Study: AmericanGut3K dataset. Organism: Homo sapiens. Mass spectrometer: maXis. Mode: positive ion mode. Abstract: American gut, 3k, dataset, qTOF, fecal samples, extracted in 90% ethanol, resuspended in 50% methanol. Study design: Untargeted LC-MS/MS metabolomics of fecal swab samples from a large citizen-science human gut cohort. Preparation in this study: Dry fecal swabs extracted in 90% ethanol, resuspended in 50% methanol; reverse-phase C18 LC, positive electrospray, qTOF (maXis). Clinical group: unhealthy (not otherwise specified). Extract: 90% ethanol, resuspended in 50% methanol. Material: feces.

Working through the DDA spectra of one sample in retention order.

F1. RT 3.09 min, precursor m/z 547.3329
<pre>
[87.0434,6%] "C4H7O2+"
[89.0589,73%] "C4H9O2+"
[90.0626,4%]
[131.0694,5%] "C6H11O3+"
[133.0851,88%] "C6H13O3+"
[134.0884,6%]
[175.0967,4%] "C8H15O4+"
[177.1118,57%] "C8H17O4+"
[178.1148,6%]
[221.1382,20%] "C10H21O5+"
[265.1638,8%] "C12H25O6+"
[283.1736,3%]
[309.1898,6%] "C14H29O7+"
[353.2183,5%]
[397.2449,3%]
[459.2813,3%]
[503.3063,4%] "C22H47O12+ loss of C2H4O"
[547.3325,100%] "precursor"
</pre>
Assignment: Ion formula C24H51O13+; adduct and structure open. Likely class: Organooxygen compounds.

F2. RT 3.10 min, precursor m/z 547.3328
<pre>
[87.0434,5%] "C4H7O2+"
[89.0590,56%] "C4H9O2+"
[131.0694,5%] "C6H11O3+"
[133.0852,85%] "C6H13O3+"
[134.0891,6%]
[175.0962,4%] "C8H15O4+"
[177.1119,54%] "C8H17O4+"
[178.1157,5%]
[221.1381,20%] "C10H21O5+"
[265.1648,9%] "C12H25O6+"
[283.1752,3%]
[309.1913,7%] "C14H29O7+"
[327.2002,3%]
[353.2171,4%] "C16H33O8+"
[397.2433,3%]
[459.2802,4%] "C20H43O11+ loss of C4H8O2"
[503.3056,6%] "C22H47O12+ loss of C2H4O"
[547.3331,100%] "precursor"
</pre>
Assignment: Ion formula C24H51O13+; adduct and structure open. Likely class: Organooxygen compounds.

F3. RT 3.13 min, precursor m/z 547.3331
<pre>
[87.0435,5%] "C4H7O2+"
[89.0589,60%] "C4H9O2+"
[90.0625,3%]
[131.0695,5%] "C6H11O3+"
[133.0851,76%] "C6H13O3+"
[134.0885,5%]
[175.0970,4%] "C8H15O4+"
[177.1113,48%] "C8H17O4+"
[178.1152,4%]
[221.1383,19%] "C10H21O5+"
[265.1644,9%] "C12H25O6+"
[309.1898,6%] "C14H29O7+"
[327.1996,4%] "C14H31O8+"
[353.2176,5%] "C16H33O8+"
[415.2559,3%]
[459.2804,4%] "C20H43O11+ loss of C4H8O2"
[503.3070,5%] "C22H47O12+ loss of C2H4O"
[547.3332,100%] "precursor"
</pre>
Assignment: Ion formula C24H51O13+; adduct and structure open. Likely class: Organooxygen compounds.

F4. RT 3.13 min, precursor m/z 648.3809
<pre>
[87.0432,5%] "C4H7O2+"
[89.0590,15%] "C4H9O2+"
[99.0434,3%] "C5H7O2+"
[111.0435,4%] "C6H7O2+"
[129.0538,2%] "C6H9O3+"
[131.0697,2%]
[133.0849,23%] "C6H13O3+"
[134.0894,3%]
[155.0694,7%] "C8H11O3+"
[173.0808,3%] "C8H13O4+"
[177.1101,6%]
[221.1367,2%]
[243.1208,3%] "C12H19O5+"
[261.1340,4%] "C12H21O6+"
[305.1585,3%] "C14H25O7+"
[631.3546,52%] "C28H55O15+ loss of NH3"
[632.3586,14%]
[648.3812,100%] "precursor"
</pre>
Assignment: Likely formula C28H54O15 ([M+NH4]+, ion C28H58NO15+).
Possible structures for C28H54O15 [M+NH4]+ (probability): OCCOCCOCCOCCOCCOCCOC1COC2C(OCCOCCOCCOCCOCCO)COC12 (in silico) (0.08); O=C(O)CCCCC(=O)OCCOCCOCCOCCOCCOCCOCCOCCOCCOCCOCCO (0.05); other (0.87)

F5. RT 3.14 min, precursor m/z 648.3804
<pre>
[87.0433,4%] "C4H7O2+"
[89.0588,11%] "C4H9O2+"
[99.0426,2%]
[111.0434,3%] "C6H7O2+"
[125.0595,2%]
[129.0534,1%]
[133.0853,13%] "C6H13O3+"
[155.0698,4%] "C8H11O3+"
[173.0798,1%]
[175.0960,1%]
[177.1117,5%] "C8H17O4+"
[221.1370,1%]
[287.1486,1%]
[305.1579,1%]
[631.3538,53%] "C28H55O15+ loss of NH3"
[632.3566,16%]
[633.3620,4%]
[648.3804,100%] "precursor"
</pre>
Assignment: Likely formula C28H54O15 ([M+NH4]+, ion C28H58NO15+).
Possible structures for C28H54O15 [M+NH4]+ (probability): OCCOCCOCCOCCOCCOCCOC1COC2C(OCCOCCOCCOCCOCCO)COC12 (in silico) (0.08); O=C(O)CCCCC(=O)OCCOCCOCCOCCOCCOCCOCCOCCOCCOCCOCCO (0.05); other (0.87)

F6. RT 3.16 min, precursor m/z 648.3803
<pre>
[87.0436,4%] "C4H7O2+"
[89.0589,10%] "C4H9O2+"
[99.0439,3%] "C5H7O2+"
[111.0428,2%] "C6H7O2+"
[125.0588,2%]
[131.0687,1%]
[133.0853,15%] "C6H13O3+"
[155.0707,4%] "C8H11O3+"
[175.0953,1%]
[177.1113,5%] "C8H17O4+"
[199.0955,1%]
[221.1388,1%]
[243.1224,2%]
[261.1325,2%]
[631.3531,55%] "C28H55O15+ loss of NH3"
[632.3575,17%]
[633.3583,3%]
[648.3802,100%] "precursor"
</pre>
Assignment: Likely formula C28H54O15 ([M+NH4]+, ion C28H58NO15+).
Possible structures for C28H54O15 [M+NH4]+ (probability): OCCOCCOCCOCCOCCOCCOC1COC2C(OCCOCCOCCOCCOCCO)COC12 (in silico) (0.08); O=C(O)CCCCC(=O)OCCOCCOCCOCCOCCOCCOCCOCCOCCOCCOCCO (0.05); other (0.87)

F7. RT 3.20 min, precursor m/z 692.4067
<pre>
[87.0434,4%] "C4H7O2+"
[89.0592,12%] "C4H9O2+"
[99.0431,2%] "C5H7O2+"
[111.0431,2%] "C6H7O2+"
[125.0591,2%] "C7H9O2+"
[133.0856,15%] "C6H13O3+"
[134.0897,1%]
[137.0613,1%]
[155.0697,4%] "C8H11O3+"
[173.0797,1%]
[177.1107,5%] "C8H17O4+"
[199.0952,2%] "C10H15O4+"
[261.1331,2%] "C12H21O6+"
[305.1566,2%]
[675.3809,32%] "C30H59O16+ loss of NH3"
[676.3828,10%]
[677.3908,2%]
[692.4063,100%] "precursor"
</pre>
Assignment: Likely formula C30H58O16 ([M+NH4]+, ion C30H62NO16+).
Possible structures for C30H58O16 [M+NH4]+ (probability): OCCOCCOCCOCCOCCOCCOC1COC2C(OCCOCCOCCOCCOCCOCCO)COC12 (in silico) (0.08); O=C(O)CCCCC(=O)OCCOCCOCCOCCOCCOCCOCCOCCOCCOCCOCCOCCO (0.04); O=C(CCCCC(=O)OCCOCCOCCOCCOCCOCCO)OCCOCCOCCOCCOCCOCCO (in silico) (0.03); other (0.85)

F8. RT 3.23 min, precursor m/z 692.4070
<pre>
[87.0434,3%] "C4H7O2+"
[89.0591,10%] "C4H9O2+"
[99.0428,3%]
[111.0433,2%] "C6H7O2+"
[131.0692,1%]
[133.0854,13%] "C6H13O3+"
[155.0693,4%] "C8H11O3+"
[173.0813,1%]
[175.0973,1%]
[177.1115,4%] "C8H17O4+"
[199.0956,1%]
[221.1383,1%]
[243.1241,1%]
[261.1320,1%]
[675.3800,36%] "C30H59O16+ loss of NH3"
[676.3851,12%]
[677.3870,3%]
[692.4072,100%] "precursor"
</pre>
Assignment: Likely formula C30H58O16 ([M+NH4]+, ion C30H62NO16+).
Possible structures for C30H58O16 [M+NH4]+ (probability): OCCOCCOCCOCCOCCOCCOC1COC2C(OCCOCCOCCOCCOCCOCCO)COC12 (in silico) (0.08); O=C(O)CCCCC(=O)OCCOCCOCCOCCOCCOCCOCCOCCOCCOCCOCCOCCO (0.04); O=C(CCCCC(=O)OCCOCCOCCOCCOCCOCCO)OCCOCCOCCOCCOCCOCCO (in silico) (0.03); other (0.85)

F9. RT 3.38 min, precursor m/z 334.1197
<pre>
[159.0914,2%] "C10H11N2+"
[188.0692,6%] "C11H10NO2+"
[203.0620,2%]
[217.0404,29%] "C11H6FN2O2+"
[218.0437,3%]
[229.0413,4%] "C12H6FN2O2+"
[230.0479,7%]
[235.0504,2%]
[245.0705,2%]
[245.1099,2%]
[269.1307,2%]
[287.1388,3%]
[288.1483,3%]
[315.1325,2%]
[316.1095,51%] "C16H15FN3O3+ loss of H2O"
[317.1120,10%]
[332.1397,7%]
[334.1193,100%] "precursor"
</pre>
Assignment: Likely formula C16H16FN3O4 ([M+H]+, ion C16H17FN3O4+). Likely class: Quinolines and derivatives.
Possible structures for C16H16FN3O4 [M+H]+ (probability): O=CNCCNc1cc2c(cc1F)c(=O)c(C(=O)O)cn2C1CC1 (in silico) (0.17); CC1COc2c(N3CC(N)C3)c(F)cc3c(=O)c(C(=O)O)cn1c23 (0.08); other (0.75)

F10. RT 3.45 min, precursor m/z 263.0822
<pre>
[177.0820,4%] "C10H10FN2+ loss of C3H2O3"
[189.0828,1%]
[203.0248,1%]
[204.0325,17%] "C10H5FN2O2+•"
[205.0378,3%]
[217.0763,4%] "C12H10FN2O+ loss of CH2O2"
[222.0440,1%]
[245.0720,55%] "C13H10FN2O2+ loss of H2O"
[246.0746,10%]
[263.0824,100%] "precursor"
</pre>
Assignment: Likely formula C13H11FN2O3 ([M+H]+, ion C13H12FN2O3+).
Possible structures for C13H11FN2O3 [M+H]+ (probability): Nc1cc2c(cc1F)c(=O)c(C(=O)O)cn2C1CC1 (0.38); other (0.62)

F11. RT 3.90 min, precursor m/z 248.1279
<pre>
[120.0800,3%]
[174.1267,4%] "C12H16N+ loss of C2H2O3"
[202.1221,100%] "C13H16NO+ loss of CH2O2"
[203.1259,19%]
[248.1280,19%] "precursor"
</pre>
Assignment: Likely formula C14H17NO3 ([M+H]+, ion C14H18NO3+). Likely class: Carboxylic acids and derivatives.

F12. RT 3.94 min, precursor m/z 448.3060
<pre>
[89.0589,5%]
[119.0834,3%]
[133.0859,3%]
[159.1160,3%]
[177.1119,3%]
[199.1475,3%]
[211.1495,3%]
[213.1665,6%]
[227.1455,3%]
[319.2411,7%] "C24H31+"
[337.2534,19%] "C24H33O+"
[338.2565,5%]
[412.2849,100%] "C26H38NO3+ loss of 2 H2O"
[413.2883,21%]
[414.2905,6%]
[430.2933,21%] "C26H40NO4+ loss of H2O"
[431.3026,3%]
[448.3030,5%] "precursor"
</pre>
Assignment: Ion formula C26H42NO5+; adduct and structure open. Likely class: Steroids and steroid derivatives.

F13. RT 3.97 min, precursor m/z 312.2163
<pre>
[79.0538,4%] "C6H7+"
[85.0280,67%] "C4H5O2+"
[86.0313,4%]
[86.9901,2%]
[105.0700,3%] "C8H9+"
[110.0678,2%]
[121.1020,4%]
[123.1183,2%]
[144.1016,3%] "C7H14NO2+"
[149.0961,3%] "C10H13O+"
[151.1097,6%]
[152.1050,7%]
[157.0487,5%] "C7H9O4+"
[180.1004,5%] "C10H14NO2+"
[251.1256,3%]
[253.1410,12%]
[310.2032,24%]
[312.2184,100%] "precursor"
</pre>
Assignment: Lipid: CAR 10:2 (C17H29NO4, [M+H]+). The chain is known only by its carbons and double bonds.

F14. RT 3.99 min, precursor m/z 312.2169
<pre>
[81.0690,3%] "C6H9+"
[85.0276,58%] "C4H5O2+"
[107.0851,3%] "C8H11+"
[109.1028,4%]
[121.0995,3%]
[123.1162,6%] "C9H15+"
[133.0991,3%]
[144.1016,2%]
[151.1057,4%]
[152.1053,2%]
[157.0514,6%]
[163.1224,1%]
[169.1214,4%] "C10H17O2+"
[251.1208,3%]
[253.1418,11%] "C14H21O4+ loss of C3H9N"
[254.1481,5%]
[310.2018,20%]
[312.2167,100%] "precursor"
</pre>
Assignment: CAR 10:2, C17H29NO4, [M+H]+; acylcarnitine by its class-specific fragments.

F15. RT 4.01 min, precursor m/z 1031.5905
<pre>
[126.0215,3%]
[199.1492,4%]
[208.0648,4%]
[209.1353,6%] "C13H21S+"
[227.1417,4%]
[227.1780,3%]
[319.2427,6%]
[337.2520,26%]
[338.2547,6%]
[462.2666,100%]
[463.2694,32%]
[464.2704,10%]
[480.2785,36%]
[481.2810,11%]
[498.2898,22%]
[499.2884,4%]
[516.2977,10%]
[1031.5916,36%] "precursor"
</pre>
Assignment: Ion formula C52H91N2O14S2+; adduct and structure open. Likely class: Steroids and steroid derivatives.
Possible structures for C26H45NO7S [2M+H]+ (probability): Taurocholic acid, CC(CCC(=O)NCCS(=O)(=O)O)C1CCC2C3C(O)CC4CC(O)CCC4(C)C3CC(O)C12C (0.30); CC1CC(O)CC2CC(O)C3C(CC(O)C4(C)C(C(C)CCC(=O)NCCS(=O)(=O)O)CCC34)C12 (0.03); other (0.67)

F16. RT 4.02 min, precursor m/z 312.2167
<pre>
[81.0683,5%]
[85.0273,64%] "C4H5O2+"
[86.0297,2%]
[91.0547,2%]
[93.0691,2%]
[107.0831,3%]
[109.1026,3%]
[121.1031,2%]
[123.1167,8%] "C9H15+"
[144.1009,4%] "C7H14NO2+"
[151.1107,7%] "C10H15O+"
[157.0486,6%] "C7H9O4+"
[169.1253,2%]
[253.1439,9%] "C14H21O4+ loss of C3H9N"
[254.1428,2%]
[275.1279,2%]
[310.2033,13%]
[312.2165,100%] "precursor"
</pre>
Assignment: Fragments are those of a acylcarnitine. Mass fits CAR 10:2, C17H29NO4, as [M+H]+. The chain is known only by its carbons and double bonds.

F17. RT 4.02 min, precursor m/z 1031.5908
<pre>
[89.0594,5%]
[133.0851,3%]
[208.0639,7%] "C7H14NO4S+"
[227.1432,6%] "C16H19O+"
[319.2426,8%] "C24H31+"
[337.2520,26%]
[338.2542,9%]
[462.2679,100%]
[463.2706,28%]
[464.2694,6%]
[480.2765,35%]
[481.2805,8%]
[482.2784,3%]
[498.2866,15%]
[499.2910,6%]
[516.3008,12%]
[517.2990,6%]
[1031.5935,31%] "precursor"
</pre>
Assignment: Ion formula C52H91N2O14S2+; adduct and structure open. Likely class: Steroids and steroid derivatives.
Possible structures for C26H45NO7S [2M+H]+ (probability): Taurocholic acid, CC(CCC(=O)NCCS(=O)(=O)O)C1CCC2C3C(O)CC4CC(O)CCC4(C)C3CC(O)C12C (0.30); CC1CC(O)CC2CC(O)C3C(CC(O)C4(C)C(C(C)CCC(=O)NCCS(=O)(=O)O)CCC34)C12 (0.03); other (0.67)

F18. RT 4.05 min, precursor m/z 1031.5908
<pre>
[126.0205,3%]
[199.1478,4%] "C15H19+"
[208.0630,5%] "C7H14NO4S+"
[213.1639,3%]
[227.1445,4%]
[319.2430,7%]
[337.2525,27%]
[338.2569,4%]
[462.2681,100%]
[463.2699,23%]
[464.2664,9%]
[480.2782,33%]
[481.2778,10%]
[498.2870,20%]
[499.2925,4%]
[516.2975,14%]
[517.3041,4%]
[1031.5922,57%] "precursor"
</pre>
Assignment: Ion formula C52H91N2O14S2+; adduct and structure open. Likely class: Steroids and steroid derivatives.
Possible structures for C26H45NO7S [2M+H]+ (probability): Taurocholic acid, CC(CCC(=O)NCCS(=O)(=O)O)C1CCC2C3C(O)CC4CC(O)CCC4(C)C3CC(O)C12C (0.30); CC1CC(O)CC2CC(O)C3C(CC(O)C4(C)C(C(C)CCC(=O)NCCS(=O)(=O)O)CCC34)C12 (0.03); other (0.67)

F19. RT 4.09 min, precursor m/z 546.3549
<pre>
[80.0548,2%]
[89.0586,7%]
[110.0697,4%]
[133.0850,5%]
[156.0760,26%] "C6H10N3O2+"
[157.0782,3%]
[185.1281,2%]
[211.1411,2%]
[221.1398,2%]
[337.2490,5%] "C19H33N2O3+"
[446.3159,3%] "C29H40N3O+"
[492.3267,7%]
[493.3292,5%] "C30H43N3O3+•"
[510.3319,11%] "C30H44N3O4+ loss of 2 H2O"
[511.3401,4%] "C30H45N3O4+•"
[528.3409,9%] "C30H46N3O5+ loss of H2O"
[529.3458,3%]
[546.3533,100%] "precursor"
</pre>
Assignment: C30H47N3O6, [M+H]+: His-CA or an isomer (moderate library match). CC(CCC(=O)NC(Cc1c[nH]cn1)C(=O)O)C1CCC2C3C(O)CC4CC(O)CCC4(C)C3CC(O)C12C

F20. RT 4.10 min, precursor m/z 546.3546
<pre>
[89.0600,2%]
[110.0706,3%] "C5H8N3+ histidine immonium"
[133.0858,4%]
[143.0853,1%] "C11H11+"
[156.0758,29%] "C6H10N3O2+ (*NC(Cc1c[nH]cn1)C(=O)O)"
[157.0796,4%]
[159.1137,2%]
[211.1509,2%]
[319.2441,2%]
[337.2501,4%]
[446.3148,1%] "C29H40N3O+"
[492.3232,10%] "C30H42N3O3+ loss of 3 H2O"
[493.3295,3%] "C30H43N3O3+•"
[510.3354,14%]
[511.3370,5%]
[528.3458,12%]
[529.3437,3%]
[546.3538,100%] "precursor"
</pre>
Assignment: [M+H]+ of His-CA (C30H47N3O6); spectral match. CC(CCC(=O)NC(Cc1c[nH]cn1)C(=O)O)C1CCC2C3C(O)CC4CC(O)CCC4(C)C3CC(O)C12C

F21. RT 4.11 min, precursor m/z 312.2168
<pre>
[85.0278,46%] "C4H5O2+"
[86.0310,2%]
[107.0838,1%]
[109.1000,3%] "C8H13+"
[123.1167,5%] "C9H15+"
[133.0992,1%]
[144.1033,2%]
[151.1099,5%]
[154.1208,4%]
[157.0494,4%] "C7H9O4+"
[162.1129,2%] "C7H16NO3+"
[168.1374,3%] "C10H18NO+"
[182.1144,1%]
[196.1347,4%]
[253.1438,11%] "C14H21O4+ loss of C3H9N"
[254.1459,2%]
[310.1998,6%]
[312.2162,100%] "precursor"
</pre>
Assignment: Ion formula C17H30NO4+; adduct and structure open.

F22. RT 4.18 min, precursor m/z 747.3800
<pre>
[87.0422,5%]
[89.0586,15%] "C4H9O2+"
[133.0837,24%]
[147.1151,4%]
[177.1118,8%] "C8H17O4+"
[213.1616,4%]
[214.1679,5%]
[319.2426,4%] "C24H31+"
[337.2508,10%] "C24H33O+"
[355.2614,100%] "C24H35O2+"
[356.2646,24%]
[373.2747,68%] "C24H37O3+"
[374.2757,32%]
[375.2731,5%] "C20H39O6+"
[391.2824,22%] "C24H39O4+"
[392.2823,5%]
[744.2944,4%]
[744.4067,5%]
</pre>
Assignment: Likely formula C36H58O16 ([M+H]+, ion C36H59O16+). Likely class: Steroids and steroid derivatives.
Possible structures for C36H58O16 [M+H]+ (probability): CC(CCC(=O)O)C1CCC2C3C(O)CC4CC(OC5OC(C(=O)O)C(OC6OC(CO)C(O)C(O)C6O)C(O)C5O)CCC4(C)C3CC(O)C12C (in silico) (0.09); CC(CCC(=O)O)C1CCC2C3C(O)CC4CC(OC5OC(C(=O)O)C(O)C(OC6OC(CO)C(O)C(O)C6O)C5O)CCC4(C)C3CC(O)C12C (in silico) (0.07); other (0.84)

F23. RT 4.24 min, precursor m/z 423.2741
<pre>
[117.0889,17%]
[169.0987,11%]
[175.1304,10%]
[183.1163,8%] "C14H15+"
[211.1483,10%] "C16H19+"
[243.1334,9%]
[309.2270,8%] "C15H33O6+"
[323.2389,17%]
[333.2194,14%] "C24H29O+ loss of H10O5"
[351.2322,74%] "C24H31O2+ loss of H8O4"
[352.2333,13%]
[369.2428,100%] "C24H33O3+ loss of 3 H2O"
[370.2453,26%]
[387.2517,52%] "C24H35O4+ loss of 2 H2O"
[388.2544,15%]
[405.2644,37%] "C24H37O5+ loss of H2O"
[406.2614,8%]
[423.2708,23%] "precursor"
</pre>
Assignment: Likely formula C24H38O6 ([M+H]+, ion C24H39O6+). Likely class: Steroids and steroid derivatives.
Possible structures for C24H38O6 [M+H]+ (probability): CC(CCC(=O)O)C1CCC2C3C(O)CC4CC(O)CCC4(C)C3C(=O)C(O)C12C (0.20); CC(CCC(=O)O)C1CCC2C3C(O)CC4CC(O)CCC4(C)C3(O)CC(=O)C12C (0.08); CC(CCC(=O)O)C1CCC2C3C(=O)C(O)C4CC(O)CCC4(C)C3CC(O)C12C (0.07); other (0.65)

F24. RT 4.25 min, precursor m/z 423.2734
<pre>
[117.0901,31%] "C6H13O2+"
[169.1030,12%]
[175.1304,13%]
[211.1473,7%] "C16H19+"
[215.1427,6%] "C15H19O+"
[225.1315,6%] "C9H21O6+"
[305.2239,8%] "C23H29+"
[309.1883,7%]
[323.2421,8%] "C16H35O6+"
[333.2248,10%] "C17H33O6+ loss of C7H6"
[351.2327,73%] "C24H31O2+ loss of H8O4"
[352.2355,15%]
[369.2427,100%] "C24H33O3+ loss of 3 H2O"
[370.2464,15%]
[371.2489,7%]
[387.2538,55%] "C24H35O4+ loss of 2 H2O"
[388.2530,14%]
[405.2642,55%] "C24H37O5+ loss of H2O"
</pre>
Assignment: Ion formula C24H39O6+; adduct and structure open. Likely class: Steroids and steroid derivatives.

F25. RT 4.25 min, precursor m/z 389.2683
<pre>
[95.0820,19%]
[145.1003,16%] "C11H13+"
[169.1058,10%]
[211.1435,11%]
[283.2422,10%] "C21H31+"
[311.1945,14%]
[333.2150,12%]
[335.2393,25%]
[352.2339,13%]
[353.2478,86%] "C24H33O2+ loss of 2 H2O"
[354.2497,11%]
[369.2361,20%]
[370.2418,20%]
[371.2579,100%] "C24H35O3+ loss of H2O"
[372.2620,12%]
[387.2185,11%]
[387.2556,16%]
[389.2691,78%] "precursor"
</pre>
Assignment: Ion formula C24H37O4+; adduct and structure open. Likely class: Steroids and steroid derivatives.
Possible structures for C24H36O4 [M+H]+ (probability): 3,12-Diketocholanic acid, CC(CCC(=O)O)C1CCC2C3CCC4CC(=O)CCC4(C)C3CC(=O)C12C (0.15); 3beta-Hydroxy-11-oxo-5beta-chol-8-en-24-oic Acid, CC(CCC(=O)O)C1CCC2C3=C(C(=O)CC21C)C1(C)CCC(O)CC1CC3 (0.08); 7alpha-hydroxy-3-oxochol-4-en-24-oate, CC(CCC(=O)O)C1CCC2C3C(O)CC4=CC(=O)CCC4(C)C3CCC12C (0.05); 3,7-Diketocholanic acid, CC(CCC(=O)O)C1CCC2C3C(=O)CC4CC(=O)CCC4(C)C3CCC12C (0.03); other (0.69)

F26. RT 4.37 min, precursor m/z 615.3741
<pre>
[129.0907,7%] "C7H13O2+"
[213.1634,5%] "C16H21+"
[227.1777,5%] "C17H23+"
[255.2088,6%] "C19H27+"
[323.2715,5%] "C24H35+"
[349.2876,9%]
[367.2973,10%]
[385.3109,100%] "C26H41O2+"
[386.3131,22%]
[387.3167,5%]
[403.3197,58%] "C26H43O3+"
[404.3226,18%]
[421.3293,13%] "C26H45O4+"
[439.3413,8%] "C26H47O5+"
[561.3424,18%] "C32H49O8+ loss of 3 H2O"
[579.3520,18%] "C32H51O9+ loss of 2 H2O"
[580.3582,7%]
[597.3537,5%]
</pre>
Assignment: Likely formula C32H54O11 ([M+H]+, ion C32H55O11+). Likely class: Steroids and steroid derivatives.

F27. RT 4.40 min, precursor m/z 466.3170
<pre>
[147.1156,4%]
[158.0778,4%]
[199.1473,5%] "C15H19+"
[201.1634,4%] "C15H21+"
[209.1315,4%] "C16H17+"
[211.1483,4%] "C16H19+"
[227.1428,5%] "C16H19O+"
[319.2411,6%] "C24H31+"
[337.2527,19%] "C24H33O+"
[338.2562,4%]
[412.2853,37%] "C26H38NO3+ loss of 3 H2O"
[413.2876,11%]
[430.2951,100%] "C26H40NO4+ loss of 2 H2O"
[431.2972,35%]
[432.3053,5%]
[448.3025,8%] "C26H42NO5+ loss of H2O"
[464.2851,5%]
[466.3123,5%] "precursor"
</pre>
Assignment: Neutral formula C26H43NO6 ([M+H]+); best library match glycocholic acid, SMILES CC(CCC(=O)NCC(=O)O)C1CCC2C3C(O)CC4CC(O)CCC4(C)C3CC(O)C12C. Alternative with the same formula: glycohyocholic acid (CC(CCC(=O)NCC(=O)O)C1CCC2C3C(O)C(O)C4CC(O)CCC4(C)C3CCC12C). (Lipids and lipid-like molecules / Steroids and steroid derivatives)

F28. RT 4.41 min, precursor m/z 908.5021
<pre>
[117.0673,18%]
[191.0691,22%] "C11H11O3+"
[197.0988,16%]
[297.1335,45%] "C15H21O6+"
[412.2838,32%] "C26H38NO3+"
[430.2916,37%]
[445.2539,35%] "C33H33O+"
[466.3087,28%] "C33H40NO+"
[467.3142,18%] "C30H43O4+"
[488.3012,34%] "C28H42NO6+"
[489.3032,16%]
[673.3900,16%] "C38H57O10+"
[691.4080,16%] "C31H63O16+"
[709.3957,27%] "C34H61O15+"
[727.4143,21%] "C37H61NO13+•"
[728.4095,22%] "C41H60O11+•"
[745.4124,18%] "C41H61O12+"
[908.4982,100%] "precursor"
</pre>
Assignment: [M+H-H2O]+ of C47H75NO17: Nystatin, CC1C=CC=CCCC=CC=CC=CC=CC(OC2OC(C)C(O)C(N)C2O)CC2OC(O)(CC(O)C(O)CCC(O)CC(O)CC(O)CC(=O)OC(C)C(C)C1O)CC(O)C2C(=O)O, or an isomer much like it.
Possible structures (probability): Nystatin, CC1C=CC=CCCC=CC=CC=CC=CC(OC2OC(C)C(O)C(N)C2O)CC2OC(O)(CC(O)C(O)CCC(O)CC(O)CC(O)CC(=O)OC(C)C(C)C1O)CC(O)C2C(=O)O as [M+H-H2O]+ (0.46); CC1C=CC=CC=CC=CC=CC=CC=CC(OC2OC(C)C(O)C(N)C2O)CC2OC(O)(CC(O)CC(O)C(O)CCC(O)CC(O)CC(=O)OC(C)C(C)C1)CC(O)C2C(=O)O as [M+H]+ (0.12); CC1C=CC=CC=CC=CC=CC=CC=CC(OC2OC(C)C(O)C(N)C2O)CC2OC(O)(CCC2C(=O)O)CC(O)CC(O)C(O)CCC(O)CC(O)CC(=O)OC(C)C(C)C1O as [M+H]+ (0.09); CC1C=CC=CC=CC=CC=CC=CC=CC(OC2OC(C)C(O)C(N)C2O)CC2OC(O)(CC(O)CC(O)CCCC(O)CC(O)CC(=O)OC(C)C(C)C1O)CC(O)C2C(=O)O as [M+H]+ (0.05); CC1C=CC=CC=CC=CC=CC=CC=CC(OC2OC(C)C(O)C(N)C2O)CC2OC(CC(O)CC(O)C(O)CCC(O)CC(O)CC(=O)OC(C)C(C)C1O)CC(O)C2C(=O)O as [M+H]+ (0.04); other (0.24)

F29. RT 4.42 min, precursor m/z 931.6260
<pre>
[199.1479,6%] "C15H19+"
[209.1313,8%] "C16H17+"
[213.1642,5%] "C16H21+"
[227.1427,10%] "C16H19O+"
[319.2430,13%] "C24H31+"
[320.2460,5%]
[337.2540,37%]
[338.2540,8%] "C16H36NO6+"
[412.2841,100%] "C26H38NO3+"
[413.2892,30%]
[414.2909,5%]
[430.2948,57%] "C26H40NO4+"
[431.2988,16%]
[448.3066,19%] "C26H42NO5+"
[449.3133,6%] "C29H41N2O2+"
[466.3162,64%] "C26H44NO6+"
[467.3176,20%]
[931.6251,31%] "precursor"
</pre>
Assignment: Ion formula C52H87N2O12+; adduct and structure open.
